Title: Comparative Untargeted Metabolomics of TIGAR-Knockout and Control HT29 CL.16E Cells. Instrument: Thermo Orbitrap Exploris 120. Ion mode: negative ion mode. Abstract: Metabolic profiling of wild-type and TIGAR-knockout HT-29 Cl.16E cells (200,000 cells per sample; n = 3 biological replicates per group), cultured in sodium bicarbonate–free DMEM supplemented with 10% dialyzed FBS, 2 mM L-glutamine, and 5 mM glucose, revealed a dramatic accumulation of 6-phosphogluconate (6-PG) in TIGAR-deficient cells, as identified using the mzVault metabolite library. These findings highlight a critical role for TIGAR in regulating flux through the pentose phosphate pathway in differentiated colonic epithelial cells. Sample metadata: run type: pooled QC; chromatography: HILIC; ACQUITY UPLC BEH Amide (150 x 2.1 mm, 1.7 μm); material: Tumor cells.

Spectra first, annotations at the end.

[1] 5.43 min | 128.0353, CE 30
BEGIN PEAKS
128.0354 <100> <C5H6NO3- (precursor)>
100.0402 <4> <C4H6NO2- (loss of CO)>
99.9945 <10>
86.0249 <13> <C3H4NO2- (loss of C2H2O)>
85.0298 <8> <C4H5O2- (loss of HNCO)>
84.0456 <19> <C4H6NO- (loss of CO2)>
82.0301 <10> <C4H4NO- (loss of CH2O2)>
73.0293 <4> <C3H5O2- (loss of C2HNO)>
68.9959 <6>
58.9940 <16>
57.0347 <8> <C3H5O- (loss of C2HNO2)>
41.9986 <9> <CNO- (loss of C4H6O2)>
END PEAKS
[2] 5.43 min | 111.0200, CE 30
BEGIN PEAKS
111.0199 <100> <C4H3N2O2- (precursor)>
97.0281 <29>
82.0298 <5>
78.9587 <5>
68.0252 <7>
68.0015 <31> <C2N2O-•>
67.0301 <9> <C3H3N2- (loss of CO2)>
66.0349 <13>
59.9652 <4>
58.0298 <7>
45.9198 <4>
41.9985 <84> <CNO- (loss of C3H3NO)>
41.0145 <47>
END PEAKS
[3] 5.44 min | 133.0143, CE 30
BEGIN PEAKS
133.0143 <48> <C4H5O5- (precursor)>
116.0071 <3>
115.0037 <100> <C4H3O4- (loss of H2O)>
114.0397 <3>
89.0244 <7> <C3H5O3- (loss of CO2)>
88.0404 <18>
72.9931 <9> <C2HO3- (loss of C2H4O2)>
71.0138 <36> <C3H3O2- (loss of CH2O3)>
43.0189 <3> <C2H3O- (loss of C2H2O4)>
END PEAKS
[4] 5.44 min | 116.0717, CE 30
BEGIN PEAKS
116.0715 <100> <C5H10NO2- (precursor)>
98.0250 <21>
73.0294 <55> <C3H5O2- (loss of C2H5N)>
72.0455 <19> <C3H6NO- (loss of C2H4O)>
71.0140 <44> <C3H3O2- (loss of C2H7N)>
54.0830 <11>
52.0103 <10>
42.0641 <11>
41.9985 <16> <CNO- (loss of C4H10O)>
END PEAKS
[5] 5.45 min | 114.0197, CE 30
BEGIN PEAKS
114.0197 <20> <C4H4NO3- (precursor)>
105.0732 <3>
96.0093 <11> <C4H2NO2- (loss of H2O)>
95.9520 <4>
95.0249 <26>
86.0247 <4> <C3H4NO2- (loss of CO)>
85.0293 <8>
71.0139 <40> <C3H3O2- (loss of HNCO)>
70.0537 <3>
70.0298 <70> <C3H4NO- (loss of CO2)>
68.9956 <18>
41.9985 <100> <CNO- (loss of C3H4O2)>
END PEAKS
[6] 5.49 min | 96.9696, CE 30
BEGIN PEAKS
96.9696 <77> <H2O4P- (precursor)>
78.9667 <42>
78.9591 <100> <O3P- (loss of H2O)>
77.9696 <40>
76.9700 <7>
41.9986 <4>
END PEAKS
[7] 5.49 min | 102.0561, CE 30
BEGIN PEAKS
102.0560 <70> <C4H8NO2- (precursor)>
84.0457 <3>
83.0252 <2>
74.0247 <8> <C2H4NO2- (loss of C2H4)>
73.0406 <10>
73.0295 <22> <C3H5O2- (loss of CH3N)>
60.9748 <2>
59.9672 <3>
59.0138 <29> <C2H3O2- (loss of C2H5N)>
58.0378 <11>
58.0299 <6> <C2H4NO- (loss of C2H4O)>
57.0345 <100> <C3H5O- (loss of CH3NO)>
56.9958 <6>
55.0189 <4>
41.9985 <3>
41.0034 <2>
END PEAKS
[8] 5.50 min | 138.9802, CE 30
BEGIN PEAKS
138.9811 <5> <C2H4O5P- (precursor)>
113.9351 <2>
111.9378 <8>
97.9885 <5>
97.0044 <2>
96.9767 <4>
94.9810 <4>
78.9590 <100> <O3P- (loss of C2H4O2)>
41.9986 <3>
END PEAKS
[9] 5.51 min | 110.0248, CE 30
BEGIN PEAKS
110.0250 <100> <C5H4NO2- (precursor)>
98.9249 <8>
82.0297 <9> <C4H4NO- (loss of CO)>
78.9590 <16>
68.0253 <16>
67.0302 <35>
66.0350 <40> <C4H4N- (loss of CO2)>
66.0098 <9>
41.9986 <83> <CNO- (loss of C4H4O)>
END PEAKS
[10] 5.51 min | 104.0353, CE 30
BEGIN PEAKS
104.0353 <64> <C3H6NO3- (precursor)>
74.0247 <100> <C2H4NO2- (loss of CH2O)>
72.0091 <7> <C2H2NO2- (loss of CH4O)>
END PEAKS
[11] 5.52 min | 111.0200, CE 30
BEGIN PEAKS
111.0200 <100> <C4H3N2O2- (precursor)>
97.0283 <4>
96.0738 <4>
95.0328 <4>
82.0297 <4>
69.9413 <4>
69.0094 <5> <C2HN2O- (loss of C2H2O)>
68.0256 <10>
68.0017 <24> <C2N2O-•>
67.0302 <4> <C3H3N2- (loss of CO2)>
66.0349 <14>
41.9986 <69> <CNO- (loss of C3H3NO)>
41.0145 <42>
END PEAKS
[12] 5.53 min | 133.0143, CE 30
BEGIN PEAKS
133.0145 <46> <C4H5O5- (precursor)>
116.0074 <2>
115.0038 <100> <C4H3O4- (loss of H2O)>
114.0391 <3>
107.0364 <2>
89.0245 <6> <C3H5O3- (loss of CO2)>
88.0405 <15>
72.9931 <9> <C2HO3- (loss of C2H4O2)>
71.0139 <35> <C3H3O2- (loss of CH2O3)>
66.0099 <3>
43.0190 <4> <C2H3O- (loss of C2H2O4)>
END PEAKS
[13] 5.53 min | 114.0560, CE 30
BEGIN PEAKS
114.0561 <100> <C5H8NO2- (precursor)>
96.0094 <1>
95.0252 <1>
86.0246 <1> <C3H4NO2- (loss of C2H4)>
85.0295 <1> <C4H5O2- (loss of CH3N)>
71.0500 <1> <C4H7O- (loss of HNCO)>
71.0138 <5> <C3H3O2- (loss of C2H5N)>
70.0299 <5> <C3H4NO- (loss of C2H4O)>
68.9957 <2>
66.0348 <1> <C4H4N- (loss of CH4O2)>
41.9985 <5> <CNO- (loss of C4H8O)>
END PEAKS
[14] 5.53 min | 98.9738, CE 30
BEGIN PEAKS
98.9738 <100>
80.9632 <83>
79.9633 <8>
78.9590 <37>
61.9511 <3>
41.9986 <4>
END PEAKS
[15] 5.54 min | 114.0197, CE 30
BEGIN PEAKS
114.0196 <21> <C4H4NO3- (precursor)>
95.9526 <12>
95.0250 <22>
85.0294 <13>
71.0137 <38> <C3H3O2- (loss of HNCO)>
70.0299 <55> <C3H4NO- (loss of CO2)>
69.9300 <9>
68.9955 <51>
68.0507 <18>
41.9986 <100> <CNO- (loss of C3H4O2)>
END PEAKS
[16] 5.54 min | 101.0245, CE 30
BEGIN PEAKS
101.0246 <67> <C4H5O3- (precursor)>
73.0409 <19>
73.0295 <49> <C3H5O2- (loss of CO)>
59.9673 <13>
57.0346 <100> <C3H5O- (loss of CO2)>
56.9959 <15>
END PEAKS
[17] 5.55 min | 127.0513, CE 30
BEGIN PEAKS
127.0513 <100> <C5H7N2O2- (precursor)>
99.9941 <8>
84.0454 <3> <C4H6NO- (loss of HNCO)>
83.0498 <4>
81.0452 <4> <C4H5N2- (loss of CH2O2)>
74.0248 <18> <C2H4NO2- (loss of C3H3N)>
41.9985 <6> <CNO- (loss of C4H7NO)>
END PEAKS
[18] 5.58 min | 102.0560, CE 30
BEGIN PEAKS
102.0561 <100> <C4H8NO2- (precursor)>
85.0488 <1>
84.0455 <7> <C4H6NO- (loss of H2O)>
74.0247 <5> <C2H4NO2- (loss of C2H4)>
59.0140 <1> <C2H3O2- (loss of C2H5N)>
END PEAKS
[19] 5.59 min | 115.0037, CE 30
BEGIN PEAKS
71.0138 <100> <C3H3O2- (loss of CO2)>
70.0300 <42>
41.9985 <39>
END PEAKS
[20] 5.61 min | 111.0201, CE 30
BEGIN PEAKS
111.0201 <100> <C4H3N2O2- (precursor)>
68.0252 <10>
68.0143 <4> <C3H2NO- (loss of HNCO)>
68.0016 <16> <C2N2O-•>
67.0303 <5> <C3H3N2- (loss of CO2)>
67.0188 <5>
66.0349 <14>
65.9985 <5> <C3NO- (loss of CH3NO)>
55.0191 <6> <C3H3O- (loss of CN2O)>
50.0761 <4>
41.9986 <73> <CNO- (loss of C3H3NO)>
41.0145 <32>
END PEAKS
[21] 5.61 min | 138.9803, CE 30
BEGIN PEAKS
138.9807 <9> <C2H4O5P- (precursor)>
113.9353 <8>
112.9378 <4>
111.9376 <28>
107.1074 <2>
96.9767 <4>
94.9811 <9>
78.9590 <100> <O3P- (loss of C2H4O2)>
41.9986 <3>
END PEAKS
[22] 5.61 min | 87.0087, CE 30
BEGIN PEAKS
87.0088 <100> <C3H3O3- (precursor)>
59.0140 <44> <C2H3O2- (loss of CO)>
41.9986 <28>
END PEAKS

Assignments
1 (128.0353): The ion is C5H6NO3-.
2 (111.0200): C4H3N2O2-; most likely C4H4N2O2 as [M-H]-. No structure assigned.
Chance of each structure for C4H4N2O2 [M-H]-: Uracil, O=c1cc[nH]c(=O)[nH]1 (0.11) | 5-methylimidazole-2,4-dione, CC1=NC(=O)NC1=O (0.08) | not listed (0.81)
3 (133.0143): [M-H]-, C4H6O5, O=C(O)CC(O)C(=O)O, Malic acid [level 2]. Class: Organic acids and derivatives > Hydroxy acids and derivatives.
4 (116.0717): C5H10NO2-; most likely C5H11NO2 as [M-H]-. No structure assigned.
5 (114.0197): The ion is C4H4NO3-.
6 (96.9696): The ion is H2O4P-. May be an in-source fragment.
7 (102.0561): The ion is C4H8NO2-.
8 (138.9802): The ion is C2H4O5P-.
9 (110.0248): C5H4NO2-; most likely C5H5NO2 as [M-H]-. No structure assigned.
Chance of each structure for C5H5NO2 [M-H]-: 3-methylpyrrole-2,5-dione, CC1=CC(=O)NC1=O (0.13) | Pyrrole-2-carboxylic acid, O=C(O)c1ccc[nH]1 (0.10) | 2,3-Dihydroxypyridine, Oc1cccnc1O (0.07) | not listed (0.70)
10 (104.0353): C3H6NO3-; most likely C3H7NO3 as [M-H]-. No structure assigned.
Chance of each structure for C3H7NO3 [M-H]-: SERINE, NC(CO)C(=O)O (0.32) | 2,3-dihydroxypropanamide, NC(=O)C(O)CO (0.06) | not listed (0.62)
11 (111.0200): C4H3N2O2-; most likely C4H4N2O2 as [M-H]-. No structure assigned.
Chance of each structure for C4H4N2O2 [M-H]-: Uracil, O=c1cc[nH]c(=O)[nH]1 (0.23) | 5-methylimidazole-2,4-dione, CC1=NC(=O)NC1=O (0.08) | not listed (0.69)
12 (133.0143): [M-H]- of Malic acid (C4H6O5); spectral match. O=C(O)CC(O)C(=O)O. Belongs to Organic acids and derivatives > Hydroxy acids and derivatives.
13 (114.0560): The ion is C5H8NO2-.
14 (98.9738): No confident match or formula.
15 (114.0197): C4H4NO3-; most likely C4H5NO3 as [M-H]-. No structure assigned.
Chance of each structure for C4H5NO3 [M-H]-: 4-oxoazetidine-2-carboxylic acid, O=C1CC(C(=O)O)N1 (0.06) | Maleamic acid, NC(=O)C=CC(=O)O (0.04) | not listed (0.90)
16 (101.0245): The ion is C4H5O3-.
17 (127.0513): The ion is C5H7N2O2-.
18 (102.0560): C4H8NO2-; most likely C4H9NO2 as [M-H]-. No structure assigned.
Chance of each structure for C4H9NO2 [M-H]-: N-Ethylglycine, CCNCC(=O)O (0.25) | Dimethylglycine, CN(C)CC(=O)O (0.07) | not listed (0.68)
19 (115.0037): The ion is C4H3O4-.
20 (111.0201): C4H3N2O2-; most likely C4H4N2O2 as [M-H]-. No structure assigned.
Chance of each structure for C4H4N2O2 [M-H]-: Uracil, O=c1cc[nH]c(=O)[nH]1 (0.23) | 5-methylimidazole-2,4-dione, CC1=NC(=O)NC1=O (0.08) | not listed (0.69)
21 (138.9803): The ion is C2H4O5P-.
22 (87.0087): The ion is C3H3O3-. May be an in-source fragment.
